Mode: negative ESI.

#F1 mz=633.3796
117.035 (31)(C8H5O-) 119.050 (15)(C8H7O-)
145.030 (100)(C9H5O2-) 633.379 (92)(C39H53O7- (precursor))
Likely formula C39H54O7 ([M-H]-, ion C39H53O7-). Confidence 0.99. Collision energy 27.5.
Chance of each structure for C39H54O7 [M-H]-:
3-O-trans-p-coumaroyltormentic acid, CC1CCC2(C(=O)O)CCC3(C)C(=CCC4C5(C)CC(O)C(OC(=O)C=Cc6ccc(O)cc6)C(C)(C)C5CCC43C)C2C1(C)O, p=0.18
3-O-Coumaroylarjunolic acid, CC1(C)CCC2(C(=O)O)CCC3(C)C(=CCC4C5(C)CC(O)C(OC(=O)C=Cc6ccc(O)cc6)C(C)(CO)C5CCC43C)C2C1, p=0.04
CC12C=C3CC(=O)C4C(C)(COC(=O)C=Cc5ccc(O)cc5)C(O)CCC4(C)C3CCC1C1(C)CCC(O)C(C)(CO)C1CC2, p=0.03
not listed, p=0.75

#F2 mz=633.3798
133.030 (26)(C8H5O2-) 135.045 (9)(C8H7O2-)
161.025 (83)(C9H5O3-) 633.379 (100)(C39H53O7- (precursor))
Likely formula C39H54O7 ([M-H]-, ion C39H53O7-). Confidence 1.00. Collision energy 27.5.

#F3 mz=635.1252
59.014 (5)(C2H3O2-) 269.045 (100)(C15H9O5-)
270.049 (7) 635.126 (7)(C28H27O17- (precursor))
Likely formula C28H28O17 ([M-H]-, ion C28H27O17-). Confidence 0.99. Collision energy 27.5.

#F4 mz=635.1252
117.035 (4)(C8H5O-) 269.045 (100)(C15H9O5-)
270.049 (7) 365.073 (5)(C13H17O12-)
Likely formula C28H28O17 ([M-H]-, ion C28H27O17-). Class: Flavonoids. Confidence 0.99. Collision energy 27.5.

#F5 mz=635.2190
59.014 (9)(C2H3O2-) 71.014 (5)(C3H3O2-)
93.035 (44)(C6H5O-) 111.082 (5)(C7H11O-)
137.024 (100)(C7H5O3-) 155.072 (7)(C8H11O3-)
299.077 (15)(C13H15O8-)
Likely formula C27H40O17 ([M-H]-, ion C27H39O17-). Confidence 0.72. Collision energy 27.5.

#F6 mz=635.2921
59.014 (100)(C2H3O2-) 71.014 (28)(C3H3O2-)
73.029 (11)(C3H5O2-) 89.024 (14)(C3H5O3-)
101.025 (16)(C4H5O3-) 113.025 (15)(C5H5O3-)
131.072 (10)(C6H11O3-) 135.045 (22)(C8H7O2-)
179.035 (22)(C9H7O4-) 293.124 (29)(C12H21O8-)
341.087 (18) 439.233 (42)(C23H35O8- loss of C6H12O7)
457.245 (10)(C23H37O9- loss of C6H10O6) 499.255 (20)(C25H39O10- loss of C4H8O5)
Ion formula probably C29H47O15-. Confidence 0.78. Collision energy 27.5.

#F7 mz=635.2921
59.014 (100)(C2H3O2-) 71.014 (28)(C3H3O2-)
73.029 (11)(C3H5O2-) 89.024 (14)(C3H5O3-)
101.025 (16)(C4H5O3-) 113.025 (15)(C5H5O3-)
131.072 (10)(C6H11O3-) 135.045 (22)(C8H7O2-)
179.035 (22)(C9H7O4-) 293.124 (29)(C12H21O8-)
341.087 (18) 439.233 (42)(C23H35O8- loss of C6H12O7)
457.245 (10)(C23H37O9- loss of C6H10O6) 499.255 (20)(C25H39O10- loss of C4H8O5)
Ion formula probably C29H47O15-. Confidence 0.78. Collision energy 27.5.

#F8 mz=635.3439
59.014 (46)(C2H3O2-) 403.264 (5)
421.275 (4)(C28H37O3-) 575.322 (100)(C32H47O9- loss of C2H4O2)
576.326 (16)
Composition C34H51O11-; not identified further. Confidence 0.99. Collision energy 27.5.

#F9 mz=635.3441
59.014 (80)(C2H3O2-) 119.050 (17)(C8H7O-)
145.030 (11)(C9H5O2-) 163.040 (11)(C9H7O3-)
405.279 (5) 467.279 (7)
471.129 (10) 485.290 (6)
575.322 (100)(C32H47O9- loss of C2H4O2) 576.326 (18)
Composition C34H51O11-; not identified further. Confidence 0.99. Collision energy 27.5.

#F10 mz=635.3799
59.014 (11)(C2H3O2-) 71.014 (23)(C3H3O2-)
73.029 (8)(C3H5O2-) 83.014 (5)(C4H3O2-)
85.030 (12)(C4H5O2-) 101.024 (21)(C4H5O3-)
113.025 (9)(C5H5O3-) 161.046 (14)(C6H9O5-)
407.295 (5) 453.301 (8)(C29H41O4- loss of C6H14O6)
473.327 (100)(C29H45O5- loss of C6H10O5) 474.330 (15)
635.380 (66)(C35H55O10- (precursor))
Likely formula C35H56O10 ([M-H]-, ion C35H55O10-). Confidence 1.00. Collision energy 27.5.

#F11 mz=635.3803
59.014 (22)(C2H3O2-) 71.014 (59)(C3H3O2-)
73.029 (19)(C3H5O2-) 83.014 (12)(C4H3O2-)
85.030 (29)(C4H5O2-) 99.009 (9)(C4H3O3-)
101.024 (73)(C4H5O3-) 113.025 (26)(C5H5O3-)
159.030 (8)(C6H7O5-) 161.046 (45)(C6H9O5-)
453.301 (10) 473.327 (100)(C29H45O5- loss of C6H10O5)
474.331 (13) 635.380 (48)(C35H55O10- (precursor))
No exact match. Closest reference: periplogenin glucoside, CC12CCC(OC3OC(CO)C(O)C(O)C3O)CC1(O)CCC1C2CCC2(C)C(C3=CC(=O)OC3)CCC12O ([M-H]- 551.2862), shifted by +84.0939 (+C6H12). That gives C35H56O10 ([M-H]-). The link is tentative. Collision energy 27.5.

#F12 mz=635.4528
59.014 (100)(C2H3O2-)
Formula only (level 4): C37H64O8, [M-H]-. Collision energy 27.5.

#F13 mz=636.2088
117.035 (25)(C8H5O-) 119.050 (15)(C8H7O-)
133.053 (48)(C8H7NO-•) 134.037 (14)(C8H6O2-•)
145.030 (93)(C9H5O2-) 149.061 (12)(C9H9O2-)
161.024 (96)(C9H5O3-) 163.040 (13)(C9H7O3-)
295.085 (15) 307.082 (74)(C15H15O7-)
310.108 (100)(C18H16NO4-) 311.112 (9)
618.198 (59)(C33H32NO11- loss of H2O) 619.203 (10)
Ion formula probably C33H34NO12-. Confidence 0.83. Collision energy 27.5.

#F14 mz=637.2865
59.014 (88)(C2H3O2-) 71.014 (16)(C3H3O2-)
89.024 (16)(C3H5O3-) 101.024 (13)(C4H5O3-)
113.024 (7)(C5H5O3-) 119.035 (5)(C4H7O4-)
161.024 (7)(C9H5O3-) 163.113 (11)(C11H15O-)
207.103 (17)(C12H15O3-) 387.166 (100)(C18H27O9-)
388.169 (8) 577.266 (4)(C30H41O11- loss of C2H4O2)
637.286 (95)(C32H45O13- (precursor))
Likely formula C32H46O13 ([M-H]-, ion C32H45O13-). Confidence 0.80. Collision energy 27.5.

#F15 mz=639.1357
109.030 (98)(C6H5O2-) 135.045 (9)(C8H7O2-)
137.025 (9)(C7H5O3-) 147.045 (8)(C9H7O2-)
159.045 (38)(C10H7O2-) 161.024 (8)(C9H5O3-)
175.040 (8)(C10H7O3-) 203.035 (27)(C11H7O4-)
254.059 (7) 269.082 (48)(C16H13O4-)
281.067 (8)(C13H13O7-) 313.072 (25)(C17H13O6-)
357.062 (100)(C18H13O8-) 358.064 (9)
Likely formula C31H28O15 ([M-H]-, ion C31H27O15-). Confidence 0.97. Collision energy 27.5.

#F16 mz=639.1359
75.009 (9)(C2H3O3-) 109.030 (100)(C6H5O2-)
119.050 (17)(C8H7O-) 133.030 (7)(C8H5O2-)
135.030 (28)(C4H7O5-) 135.045 (11)(C8H7O2-)
147.046 (9)(C9H7O2-) 159.045 (36)(C10H7O2-)
163.040 (26)(C9H7O3-) 175.040 (7)(C10H7O3-)
203.035 (25)(C11H7O4-) 269.082 (40)(C16H13O4-)
313.072 (27)(C17H13O6-) 357.062 (79)(C18H13O8-)
Likely formula C31H28O15 ([M-H]-, ion C31H27O15-). Confidence 0.97. Collision energy 27.5.

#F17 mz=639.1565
59.014 (12)(C2H3O2-) 108.022 (57)(C6H4O2-•)
109.030 (28)(C6H5O2-) 133.030 (29)(C8H5O2-)
135.045 (17)(C8H7O2-) 152.012 (83)(C7H4O4-•)
153.019 (28)(C7H5O4-) 161.024 (96)(C9H5O3-)
179.035 (11)(C9H7O4-) 239.092 (11)
315.072 (60)(C13H15O9-) 477.104 (100)(C22H21O12- loss of C6H10O5)
478.107 (12) 639.156 (99)(C28H31O17- (precursor))
Likely formula C28H32O17 ([M-H]-, ion C28H31O17-). Confidence 1.00. Collision energy 27.5.

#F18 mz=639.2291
59.014 (22)(C2H3O2-) 61.988 (14)
117.035 (11)(C8H5O-) 133.030 (8)(C8H5O2-)
134.037 (100)(C8H6O2-•) 160.017 (17)
161.025 (16)(C9H5O3-) 175.040 (13)(C10H7O3-)
193.051 (99)(C10H9O4-) 201.019 (9)
202.027 (10)(C11H6O4-•) 217.051 (26)(C12H9O4-)
491.228 (13) 551.251 (10)(C28H39O11- loss of C2O4)
Composition C30H39O15-; not identified further. Confidence 0.98. Collision energy 27.5.

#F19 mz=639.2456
107.038 (22)(C6H5NO-•) 122.061 (80)(C7H8NO-)
134.061 (12)(C8H8NO-) 152.072 (98)(C8H10NO2-)
370.156 (12)(C23H20N3O2-) 382.117 (11)(C20H18N2O6-•)
383.126 (12)(C20H19N2O6-) 398.151 (46)
410.151 (18)(C22H22N2O6-•) 563.230 (100)(C33H31N4O5- loss of C2H4O3)
564.233 (17) 595.257 (37)(C34H35N4O6- loss of CO2)
607.220 (59)(C34H31N4O7- loss of CH4O) 639.246 (36)(C35H35N4O8- (precursor))
Likely formula C35H36N4O8 ([M-H]-, ion C35H35N4O8-). Confidence 0.99. Collision energy 27.5.
Chance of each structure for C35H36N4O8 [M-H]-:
C#CC1=C(C)C(=CC2=NC(=C3c4[nH]c(Cc5[nH]c(C=O)c(C)c5CCO)c(C)c4C(=O)C3C(=O)OC)C(CCC(=O)O)C2C)NC1=O (in silico), p=0.07
C=CC1=C(C)C(=CC2=NC(=C3c4[nH]c(Cc5[nH]c(C=O)c(C=O)c5CC)c(C)c4C(=O)C3C(=O)OC)C(CCC(=O)O)C2C)NC1=O, p=0.06
not listed, p=0.87

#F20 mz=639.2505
59.014 (31)(C2H3O2-) 71.014 (20)(C3H3O2-)
85.030 (4)(C4H5O2-) 89.024 (29)(C3H5O3-)
101.024 (16)(C4H5O3-) 113.024 (11)(C5H5O3-)
119.035 (10)(C4H7O4-) 323.135 (100)(C13H23O9-)
324.136 (7)
Ion formula probably C27H43O17-. Confidence 0.58. Collision energy 27.5.

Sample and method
Study organism: Perilla frutescens
Mass spectrometer: Q Exactive
Data set: Reference metabolome of Perilla frutescens, several tissues, redundant spectra removed
